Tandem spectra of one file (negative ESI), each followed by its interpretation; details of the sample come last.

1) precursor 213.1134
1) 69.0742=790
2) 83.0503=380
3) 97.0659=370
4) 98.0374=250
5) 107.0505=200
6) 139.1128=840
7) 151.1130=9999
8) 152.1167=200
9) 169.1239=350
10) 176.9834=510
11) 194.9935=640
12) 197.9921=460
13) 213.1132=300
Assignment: C11H17O4-; most likely C11H18O4 as [M-H]-. No structure assigned. (p = 0.97). Energy setting: 27.5.
Peak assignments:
213.1132: C11H17O4- precursor
151.1130: C10H15O- (CH2O3 lost)
139.1128: C9H15O- (C2H2O3 lost)

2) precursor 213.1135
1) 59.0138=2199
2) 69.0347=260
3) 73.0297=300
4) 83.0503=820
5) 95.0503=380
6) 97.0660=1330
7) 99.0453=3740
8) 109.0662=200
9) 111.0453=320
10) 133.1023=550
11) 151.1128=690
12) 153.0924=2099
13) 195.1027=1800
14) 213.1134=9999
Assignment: Ion formula C11H17O4-; adduct and structure open. (p = 1.00). Energy setting: 27.5.
Peak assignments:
213.1134: C11H17O4- precursor
195.1027: C11H15O3- (H2O lost)
153.0924: C9H13O2- (C2H4O2 lost)
151.1128: C10H15O- (CH2O3 lost)
133.1023: C10H13- (CH4O4 lost)
111.0453: C6H7O2-
109.0662: C7H9O-
99.0453: C5H7O2-
97.0660: C6H9O-
95.0503: C6H7O-
83.0503: C5H7O-
73.0297: C3H5O2-
69.0347: C4H5O-
59.0138: C2H3O2-

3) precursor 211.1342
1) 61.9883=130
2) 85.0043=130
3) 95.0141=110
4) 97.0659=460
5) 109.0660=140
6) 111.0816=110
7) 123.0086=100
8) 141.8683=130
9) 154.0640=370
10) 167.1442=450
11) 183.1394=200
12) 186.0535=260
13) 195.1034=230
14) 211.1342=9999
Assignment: Ion formula C12H19O3-; adduct and structure open. (p = 1.00). Energy setting: 27.5.
Peak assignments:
211.1342: C12H19O3- precursor
195.1034: C11H15O3- (CH4 lost)
183.1394: C11H19O2- (CO lost)
167.1442: C11H19O- (CO2 lost)
154.0640: C8H10O3-•
111.0816: C7H11O-
109.0660: C7H9O-
97.0659: C6H9O-
95.0141: C5H3O2-

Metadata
Species named by the depositors: Persicaria chinensis
Instrument: Q Exactive
Title: Reference metabolome of Persicaria chinensis, several tissues, redundant spectra removed
